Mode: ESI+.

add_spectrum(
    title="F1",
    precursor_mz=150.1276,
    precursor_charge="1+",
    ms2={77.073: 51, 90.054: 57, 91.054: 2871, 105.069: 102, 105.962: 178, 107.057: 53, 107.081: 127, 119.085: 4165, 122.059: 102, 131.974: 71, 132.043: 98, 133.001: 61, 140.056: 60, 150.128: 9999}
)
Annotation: Ion formula C10H16N+; adduct and structure open. Likely class: Benzene and substituted derivatives. (p = 1.00). RT 0.6 min.
Peaks:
  91.054: C7H7+ (loss of C3H9N)
  119.085: C9H11+ (loss of CH5N)
  150.128: precursor

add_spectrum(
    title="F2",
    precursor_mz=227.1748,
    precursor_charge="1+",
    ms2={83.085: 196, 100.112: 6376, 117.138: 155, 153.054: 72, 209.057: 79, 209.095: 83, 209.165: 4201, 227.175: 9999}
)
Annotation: Ion formula C12H23N2O2+; adduct and structure open. (p = 1.00). RT 0.7 min.
Peaks:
  100.112: C6H14N+
  209.165: C12H21N2O+ (loss of H2O)
  227.175: precursor

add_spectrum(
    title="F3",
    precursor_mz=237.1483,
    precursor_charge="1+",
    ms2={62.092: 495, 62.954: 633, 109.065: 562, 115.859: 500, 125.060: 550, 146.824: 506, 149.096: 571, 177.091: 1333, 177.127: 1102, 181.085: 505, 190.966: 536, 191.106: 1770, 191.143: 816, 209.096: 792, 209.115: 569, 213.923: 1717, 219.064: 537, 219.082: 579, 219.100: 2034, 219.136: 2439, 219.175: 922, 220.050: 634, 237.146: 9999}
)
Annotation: Ion formula C14H21O3+; adduct and structure open. (p = 0.99). RT 0.8 min.
Peaks:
  109.065: C7H9O+
  125.060: C7H9O2+
  149.096: C10H13O+ (loss of C4H8O2)
  177.091: C11H13O2+ (loss of C3H8O)
  177.127: C12H17O+ (loss of C2H4O2)
  181.085: C10H13O3+ (loss of C4H8)
  191.106: C12H15O2+ (loss of C2H6O)
  191.143: C13H19O+ (loss of CH2O2)
  209.115: C12H17O3+ (loss of C2H4)
  219.136: C14H19O2+ (loss of H2O)
  237.146: precursor

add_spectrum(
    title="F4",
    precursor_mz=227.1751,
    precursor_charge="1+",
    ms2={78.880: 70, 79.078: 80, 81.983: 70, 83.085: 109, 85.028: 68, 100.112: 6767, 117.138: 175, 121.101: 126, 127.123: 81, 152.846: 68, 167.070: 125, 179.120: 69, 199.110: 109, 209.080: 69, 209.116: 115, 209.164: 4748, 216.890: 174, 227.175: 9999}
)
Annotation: Ion formula C12H23N2O2+; adduct and structure open. (p = 1.00). RT 1.1 min.
Peaks:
  100.112: C6H14N+
  209.164: C12H21N2O+ (loss of H2O)
  227.175: precursor

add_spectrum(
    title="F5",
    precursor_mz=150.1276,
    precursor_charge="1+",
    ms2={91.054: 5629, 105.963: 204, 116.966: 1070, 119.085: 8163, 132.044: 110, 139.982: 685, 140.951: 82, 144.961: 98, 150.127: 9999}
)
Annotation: Ion formula C10H16N+; adduct and structure open. (p = 1.00). RT 1.1 min.
Peaks:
  91.054: C7H7+ (loss of C3H9N)
  119.085: C9H11+ (loss of CH5N)
  150.127: precursor

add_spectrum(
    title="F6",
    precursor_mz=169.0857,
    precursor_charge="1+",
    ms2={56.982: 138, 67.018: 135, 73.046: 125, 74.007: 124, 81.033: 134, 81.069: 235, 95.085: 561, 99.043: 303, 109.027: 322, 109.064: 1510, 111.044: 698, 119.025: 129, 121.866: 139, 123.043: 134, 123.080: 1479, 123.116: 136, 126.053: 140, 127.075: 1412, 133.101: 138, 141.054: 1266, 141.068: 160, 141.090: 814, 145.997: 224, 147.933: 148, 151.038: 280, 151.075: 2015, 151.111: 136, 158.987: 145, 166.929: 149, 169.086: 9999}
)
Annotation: C9H13O3+; most likely C9H12O3 as [M+H]+. No structure assigned. (p = 0.83). RT 1.1 min.
Peaks:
  67.018: C4H3O+
  81.033: C5H5O+ (loss of C4H8O2)
  81.069: C6H9+ (loss of C3H4O3)
  95.085: C7H11+ (loss of C2H2O3)
  99.043: C5H7O2+ (loss of C4H6O)
  109.027: C6H5O2+ (loss of C3H8O)
  109.064: C7H9O+ (loss of C2H4O2)
  111.044: C6H7O2+ (loss of C3H6O)
  123.043: C7H7O2+ (loss of C2H6O)
  123.080: C8H11O+ (loss of CH2O2)
  127.075: C7H11O2+ (loss of C2H2O)
  141.054: C7H9O3+ (loss of C2H4)
  141.090: C8H13O2+ (loss of CO)
  151.075: C9H11O2+ (loss of H2O)
  169.086: precursor
Chance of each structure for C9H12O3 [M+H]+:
  3-methyl-2-(3-oxobutyl)-2H-furan-5-one, CC(=O)CCC1OC(=O)C=C1C, p=13%
  3,5-dimethyl-5-(2-oxopropyl)furan-2-one, CC(=O)CC1(C)C=C(C)C(=O)O1, p=4%
  8-oxaspiro[4.5]decane-7,9-dione, O=C1CC2(CCCC2)CC(=O)O1, p=3%
  something else, p=80%

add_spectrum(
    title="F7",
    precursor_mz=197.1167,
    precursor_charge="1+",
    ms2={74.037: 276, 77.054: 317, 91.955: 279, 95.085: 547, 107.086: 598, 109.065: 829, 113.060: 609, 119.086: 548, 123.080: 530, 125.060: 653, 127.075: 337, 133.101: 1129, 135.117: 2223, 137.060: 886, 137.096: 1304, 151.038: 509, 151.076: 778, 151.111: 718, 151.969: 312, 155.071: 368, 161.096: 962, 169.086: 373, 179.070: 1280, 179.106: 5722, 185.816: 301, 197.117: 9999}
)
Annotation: C11H16O3, [M+H]+: Loliolide or an isomer (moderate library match). CC1(C)CC(O)CC2(C)OC(=O)C=C12. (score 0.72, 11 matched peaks). RT 2.0 min.
Peaks:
  95.085: C7H11+
  107.086: C8H11+ (loss of C3H6O3)
  109.065: C7H9O+ (loss of C4H8O2)
  113.060: C6H9O2+ (loss of C5H8O)
  119.086: C9H11+ (loss of C2H6O3)
  123.080: C8H11O+ (loss of C3H6O2)
  133.101: C10H13+ (loss of CH2O2 + H2O)
  135.117: C10H15+ (loss of CH2O3)
  137.060: C8H9O2+ (loss of C3H8O)
  137.096: C9H13O+ (loss of C2H4O2)
  151.076: C9H11O2+ (loss of C2H6O)
  151.111: C10H15O+ (loss of CH2O2)
  161.096: C11H13O+ (loss of 2 H2O)
  179.106: C11H15O2+ (loss of H2O)
  197.117: precursor

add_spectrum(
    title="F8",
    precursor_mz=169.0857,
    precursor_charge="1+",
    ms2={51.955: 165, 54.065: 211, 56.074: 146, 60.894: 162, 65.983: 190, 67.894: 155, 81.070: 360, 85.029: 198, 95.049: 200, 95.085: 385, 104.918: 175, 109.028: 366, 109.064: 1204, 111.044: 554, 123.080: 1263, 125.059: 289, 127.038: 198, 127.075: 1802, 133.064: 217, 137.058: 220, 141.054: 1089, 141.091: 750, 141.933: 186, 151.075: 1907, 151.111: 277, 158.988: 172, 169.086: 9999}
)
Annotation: C9H13O3+; most likely C9H12O3 as [M+H]+. No structure assigned. (p = 0.82). RT 2.2 min.
Peaks:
  81.070: C6H9+ (loss of C3H4O3)
  85.029: C4H5O2+ (loss of C5H8O)
  95.049: C6H7O+ (loss of C3H6O2)
  95.085: C7H11+ (loss of C2H2O3)
  109.028: C6H5O2+ (loss of C3H8O)
  109.064: C7H9O+ (loss of C2H4O2)
  111.044: C6H7O2+ (loss of C3H6O)
  123.080: C8H11O+ (loss of CH2O2)
  125.059: C7H9O2+ (loss of C2H4O)
  127.038: C6H7O3+ (loss of C3H6)
  127.075: C7H11O2+ (loss of C2H2O)
  133.064: C9H9O+ (loss of 2 H2O)
  137.058: C8H9O2+ (loss of CH4O)
  141.054: C7H9O3+ (loss of C2H4)
  141.091: C8H13O2+ (loss of CO)
  151.075: C9H11O2+ (loss of H2O)
  169.086: precursor
Chance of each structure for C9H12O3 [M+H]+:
  3-methyl-2-(3-oxobutyl)-2H-furan-5-one, CC(=O)CCC1OC(=O)C=C1C, p=13%
  3,5-dimethyl-5-(2-oxopropyl)furan-2-one, CC(=O)CC1(C)C=C(C)C(=O)O1, p=4%
  8-oxaspiro[4.5]decane-7,9-dione, O=C1CC2(CCCC2)CC(=O)O1, p=3%
  something else, p=80%

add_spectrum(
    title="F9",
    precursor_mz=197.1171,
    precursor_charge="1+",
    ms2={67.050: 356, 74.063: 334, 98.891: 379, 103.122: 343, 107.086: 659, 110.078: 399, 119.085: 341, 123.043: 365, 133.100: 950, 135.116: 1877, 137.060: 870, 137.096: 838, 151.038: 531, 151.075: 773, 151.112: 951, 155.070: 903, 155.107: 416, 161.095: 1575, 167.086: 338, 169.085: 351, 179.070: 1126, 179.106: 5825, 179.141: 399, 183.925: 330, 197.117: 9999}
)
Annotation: [M+H]+ of C11H16O3. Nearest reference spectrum Loliolide, CC1(C)CC(O)CC2(C)OC(=O)C=C12; the fit is partial, so an isomer is as likely. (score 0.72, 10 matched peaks). RT 2.9 min.
Peaks:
  107.086: C8H11+ (loss of C3H6O3)
  119.085: C9H11+ (loss of C2H6O3)
  123.043: C7H7O2+ (loss of C4H10O)
  133.100: C10H13+ (loss of CH2O2 + H2O)
  135.116: C10H15+ (loss of CH2O3)
  137.060: C8H9O2+ (loss of C3H8O)
  137.096: C9H13O+ (loss of C2H4O2)
  151.075: C9H11O2+ (loss of C2H6O)
  151.112: C10H15O+ (loss of CH2O2)
  161.095: C11H13O+ (loss of 2 H2O)
  179.106: C11H15O2+ (loss of H2O)
  197.117: precursor

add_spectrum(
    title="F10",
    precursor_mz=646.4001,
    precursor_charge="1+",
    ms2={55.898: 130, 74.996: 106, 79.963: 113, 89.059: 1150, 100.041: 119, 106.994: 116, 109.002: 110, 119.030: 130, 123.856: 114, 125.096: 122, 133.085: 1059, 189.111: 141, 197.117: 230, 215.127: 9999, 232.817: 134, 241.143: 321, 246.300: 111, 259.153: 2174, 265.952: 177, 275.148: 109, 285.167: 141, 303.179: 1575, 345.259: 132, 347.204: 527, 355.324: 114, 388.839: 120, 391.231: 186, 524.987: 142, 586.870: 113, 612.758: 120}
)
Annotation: C29H60NO14+; most likely C29H56O14 as [M+NH4]+. No structure assigned. (p = 0.97). RT 6.1 min.
Peaks:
  89.059: C4H9O2+
  133.085: C6H13O3+
  215.127: C11H19O4+
  259.153: C13H23O5+
  303.179: C15H27O6+
  347.204: C17H31O7+
Chance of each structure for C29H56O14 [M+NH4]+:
  O=C(O)CCCCCCCC(=O)OCCOCCOCCOCCOCCOCCOCCOCCOCCOCCO (in silico), p=16%
  something else, p=84%

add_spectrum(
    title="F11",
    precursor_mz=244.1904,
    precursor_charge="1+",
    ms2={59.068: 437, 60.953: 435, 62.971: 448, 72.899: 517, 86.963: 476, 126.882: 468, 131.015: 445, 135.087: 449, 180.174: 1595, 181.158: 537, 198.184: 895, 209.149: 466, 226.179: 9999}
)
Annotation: C13H26NO3+; most likely C13H25NO3 as [M+H]+. No structure assigned. (p = 0.94). RT 6.4 min.
Peaks:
  180.174: C12H22N+ (loss of CH2O2 + H2O)
  181.158: C12H21O+ (loss of CH5NO2)
  198.184: C12H24NO+ (loss of CH2O2)
  226.179: C13H24NO2+ (loss of H2O)

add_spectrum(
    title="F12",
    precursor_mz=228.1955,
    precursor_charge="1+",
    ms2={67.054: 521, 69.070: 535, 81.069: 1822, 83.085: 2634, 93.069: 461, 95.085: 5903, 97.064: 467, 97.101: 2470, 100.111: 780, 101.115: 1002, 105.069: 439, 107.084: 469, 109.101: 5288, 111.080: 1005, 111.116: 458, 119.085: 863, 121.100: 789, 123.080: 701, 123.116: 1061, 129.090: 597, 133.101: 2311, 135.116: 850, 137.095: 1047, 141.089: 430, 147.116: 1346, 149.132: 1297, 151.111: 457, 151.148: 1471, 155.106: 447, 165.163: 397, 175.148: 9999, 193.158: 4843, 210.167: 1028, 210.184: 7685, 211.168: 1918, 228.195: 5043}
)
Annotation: Ion formula C13H26NO2+; adduct and structure open. Likely class: Fatty Acyls. (p = 1.00). RT 7.2 min.
Peaks:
  67.054: C5H7+
  69.070: C5H9+
  81.069: C6H9+
  83.085: C6H11+
  93.069: C7H9+
  95.085: C7H11+
  97.064: C6H9O+
  97.101: C7H13+
  100.111: C6H14N+
  105.069: C8H9+
  107.084: C8H11+
  109.101: C8H13+
  111.080: C7H11O+
  111.116: C8H15+
  119.085: C9H11+
  121.100: C9H13+
  123.080: C8H11O+
  123.116: C9H15+
  129.090: C7H13O2+ (loss of C6H13N)
  133.101: C10H13+ (loss of C3H13NO2)
  135.116: C10H15+ (loss of C3H11NO2)
  141.089: C8H13O2+ (loss of C5H13N)
  147.116: C11H15+ (loss of C2H11NO2)
  149.132: C11H17+ (loss of C2H9NO2)
  151.111: C10H15O+ (loss of C3H11NO)
  151.148: C11H19+ (loss of C2H7NO2)
  155.106: C9H15O2+ (loss of C4H11N)
  175.148: C13H19+ (loss of 2 H2O + NH3)
  193.158: C13H21O+ (loss of H2O + NH3)
  210.184: C13H24NO+ (loss of H2O)
  211.168: C13H23O2+ (loss of NH3)
  228.195: precursor

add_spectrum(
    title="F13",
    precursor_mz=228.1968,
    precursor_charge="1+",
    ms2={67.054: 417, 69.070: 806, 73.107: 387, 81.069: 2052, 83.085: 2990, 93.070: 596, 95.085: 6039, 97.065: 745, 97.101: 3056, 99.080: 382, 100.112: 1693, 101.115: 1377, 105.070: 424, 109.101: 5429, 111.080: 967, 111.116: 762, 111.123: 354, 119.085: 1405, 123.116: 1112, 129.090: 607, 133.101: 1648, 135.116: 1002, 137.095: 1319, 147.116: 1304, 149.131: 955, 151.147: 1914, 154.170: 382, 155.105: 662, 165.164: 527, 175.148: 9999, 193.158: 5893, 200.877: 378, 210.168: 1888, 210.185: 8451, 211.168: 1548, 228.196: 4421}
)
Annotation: Ion formula C13H26NO2+; adduct and structure open. Likely class: Fatty Acyls. (p = 1.00). RT 8.2 min.
Peaks:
  67.054: C5H7+
  69.070: C5H9+
  81.069: C6H9+
  83.085: C6H11+
  93.070: C7H9+
  95.085: C7H11+
  97.065: C6H9O+
  97.101: C7H13+
  100.112: C6H14N+
  105.070: C8H9+
  109.101: C8H13+
  111.080: C7H11O+
  111.116: C8H15+
  119.085: C9H11+
  123.116: C9H15+
  129.090: C7H13O2+ (loss of C6H13N)
  133.101: C10H13+ (loss of C3H13NO2)
  135.116: C10H15+ (loss of C3H11NO2)
  147.116: C11H15+ (loss of C2H11NO2)
  149.131: C11H17+ (loss of C2H9NO2)
  151.147: C11H19+ (loss of C2H7NO2)
  155.105: C9H15O2+ (loss of C4H11N)
  165.164: C12H21+ (loss of CH5NO2)
  175.148: C13H19+ (loss of 2 H2O + NH3)
  193.158: C13H21O+ (loss of H2O + NH3)
  210.185: C13H24NO+ (loss of H2O)
  211.168: C13H23O2+ (loss of NH3)
  228.196: precursor

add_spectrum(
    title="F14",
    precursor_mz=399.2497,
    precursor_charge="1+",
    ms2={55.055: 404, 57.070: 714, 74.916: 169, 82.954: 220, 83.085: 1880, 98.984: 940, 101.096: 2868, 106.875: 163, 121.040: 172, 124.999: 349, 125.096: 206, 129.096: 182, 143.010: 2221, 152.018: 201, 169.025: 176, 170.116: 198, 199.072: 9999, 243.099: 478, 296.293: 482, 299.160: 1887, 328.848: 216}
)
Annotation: [M+H]+ of Tri(butoxyethyl)phosphate (C18H39O7P); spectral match. CCCCOCCOP(=O)(OCCOCCCC)OCCOCCCC. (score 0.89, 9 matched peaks). RT 9.6 min.
Peaks:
  57.070: C4H9+
  83.085: C6H11+
  98.984: H4O4P+
  101.096: C6H13O+
  124.999: C2H6O4P+
  143.010: C2H8O5P+
  199.072: C6H16O5P+
  243.099: C8H20O6P+
  299.160: C12H28O6P+

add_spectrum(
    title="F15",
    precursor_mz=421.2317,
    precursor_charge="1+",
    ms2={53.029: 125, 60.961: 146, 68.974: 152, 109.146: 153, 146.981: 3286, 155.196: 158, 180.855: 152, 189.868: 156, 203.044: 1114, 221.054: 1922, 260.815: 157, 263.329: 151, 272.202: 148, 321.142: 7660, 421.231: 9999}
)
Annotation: C18H39NaO7P+; most likely C18H39O7P as [M+Na]+. No structure assigned. Likely class: Organic phosphoric acids and derivatives. (p = 0.99). RT 9.6 min.
Peaks:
  146.981: C2H5NaO4P+
  203.044: C6H13NaO4P+
  221.054: C6H15NaO5P+
  321.142: C12H27NaO6P+
  421.231: precursor
Chance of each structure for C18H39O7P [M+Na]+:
  Tri(butoxyethyl)phosphate, CCCCOCCOP(=O)(OCCOCCCC)OCCOCCCC, p=17%
  something else, p=83%

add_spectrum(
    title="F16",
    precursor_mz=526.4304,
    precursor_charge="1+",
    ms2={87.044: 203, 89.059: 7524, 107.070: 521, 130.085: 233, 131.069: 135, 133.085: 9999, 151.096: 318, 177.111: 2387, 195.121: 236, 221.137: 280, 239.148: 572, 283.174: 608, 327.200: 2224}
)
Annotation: C27H60NO8+; most likely C27H56O8 as [M+NH4]+. No structure assigned. Likely class: Organooxygen compounds. (p = 0.99). RT 10.4 min.
Peaks:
  107.070: C4H11O3+
  239.148: C10H23O6+
  283.174: C12H27O7+
  327.200: C14H31O8+
Chance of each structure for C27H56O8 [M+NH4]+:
  CCCCCCCCCCCCCOCCOCCOCCOCCOCCOCCOCCO, p=19%
  CCCCCCCCCCCC(C)OCCOCCOCCOCCOCCOCCOCCO (in silico), p=10%
  something else, p=71%

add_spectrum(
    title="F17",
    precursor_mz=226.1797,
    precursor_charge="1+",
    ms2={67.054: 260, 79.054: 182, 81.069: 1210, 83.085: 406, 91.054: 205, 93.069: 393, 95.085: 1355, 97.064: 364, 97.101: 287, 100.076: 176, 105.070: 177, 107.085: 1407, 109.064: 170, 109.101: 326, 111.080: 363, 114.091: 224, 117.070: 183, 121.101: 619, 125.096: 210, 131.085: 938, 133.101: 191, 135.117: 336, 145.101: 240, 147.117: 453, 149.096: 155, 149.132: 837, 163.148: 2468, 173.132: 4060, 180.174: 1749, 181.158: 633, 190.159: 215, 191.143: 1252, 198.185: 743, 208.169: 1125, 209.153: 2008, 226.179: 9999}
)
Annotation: Ion formula C13H24NO2+; adduct and structure open. (p = 1.00). RT 10.7 min.
Peaks:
  67.054: C5H7+
  79.054: C6H7+
  81.069: C6H9+
  83.085: C6H11+
  91.054: C7H7+
  93.069: C7H9+
  95.085: C7H11+
  97.064: C6H9O+
  97.101: C7H13+
  100.076: C5H10NO+
  105.070: C8H9+
  107.085: C8H11+
  109.064: C7H9O+
  109.101: C8H13+
  111.080: C7H11O+
  114.091: C6H12NO+
  117.070: C9H9+
  121.101: C9H13+
  125.096: C8H13O+
  131.085: C10H11+ (loss of C3H13NO2)
  133.101: C10H13+ (loss of C3H11NO2)
  135.117: C10H15+ (loss of C3H9NO2)
  145.101: C11H13+ (loss of C2H11NO2)
  147.117: C11H15+ (loss of C2H9NO2)
  149.132: C11H17+ (loss of C2H7NO2)
  163.148: C12H19+ (loss of CH5NO2)
  173.132: C13H17+ (loss of 2 H2O + NH3)
  180.174: C12H22N+ (loss of CH2O2)
  181.158: C12H21O+ (loss of CH3NO)
  190.159: C13H20N+ (loss of 2 H2O)
  191.143: C13H19O+ (loss of H2O + NH3)
  198.185: C12H24NO+ (loss of CO)
  208.169: C13H22NO+ (loss of H2O)
  209.153: C13H21O2+ (loss of NH3)
  226.179: precursor

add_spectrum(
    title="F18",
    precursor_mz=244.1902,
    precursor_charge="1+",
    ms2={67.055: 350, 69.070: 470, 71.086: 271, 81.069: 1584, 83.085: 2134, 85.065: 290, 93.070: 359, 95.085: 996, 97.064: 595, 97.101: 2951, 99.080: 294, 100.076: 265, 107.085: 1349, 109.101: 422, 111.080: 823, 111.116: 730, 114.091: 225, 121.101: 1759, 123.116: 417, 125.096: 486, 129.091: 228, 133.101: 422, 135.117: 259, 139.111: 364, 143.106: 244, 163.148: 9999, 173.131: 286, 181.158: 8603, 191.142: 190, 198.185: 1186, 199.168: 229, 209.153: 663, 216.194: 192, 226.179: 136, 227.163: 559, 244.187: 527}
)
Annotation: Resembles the [M+H]+ spectrum of Brassylic acid (O=C(O)CCCCCCCCCCCC(=O)O, m/z 245.1747); the precursor differs by +HN -O. So [M+H]+ of C13H25NO3. Treat the relationship as a lead only. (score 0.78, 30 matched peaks). RT 10.8 min.
Peaks:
  67.055: C5H7+
  69.070: C5H9+
  71.086: C5H11+
  81.069: C6H9+
  83.085: C6H11+
  85.065: C5H9O+
  93.070: C7H9+
  95.085: C7H11+
  97.064: C6H9O+
  97.101: C7H13+
  100.076: C5H10NO+
  107.085: C8H11+
  109.101: C8H13+
  111.080: C7H11O+
  114.091: C6H12NO+
  121.101: C9H13+
  123.116: C9H15+
  125.096: C8H13O+
  129.091: C7H13O2+
  135.117: C10H15+
  139.111: C9H15O+
  143.106: C8H15O2+
  163.148: C12H19+ (loss of CH7NO3)
  173.131: C13H17+ (loss of H9NO3)
  181.158: C12H21O+ (loss of CH5NO2)
  191.142: C13H19O+ (loss of 2 H2O + NH3)
  198.185: C12H24NO+ (loss of CH2O2)
  199.168: C12H23O2+ (loss of CH3NO)
  209.153: C13H21O2+ (loss of H2O + NH3)
  226.179: C13H24NO2+ (loss of H2O)
  227.163: C13H23O3+ (loss of NH3)
  244.187: precursor

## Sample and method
Mass spectrometer: LTQ Orbitrap Elite
Sample metadata: run type: blank
Title: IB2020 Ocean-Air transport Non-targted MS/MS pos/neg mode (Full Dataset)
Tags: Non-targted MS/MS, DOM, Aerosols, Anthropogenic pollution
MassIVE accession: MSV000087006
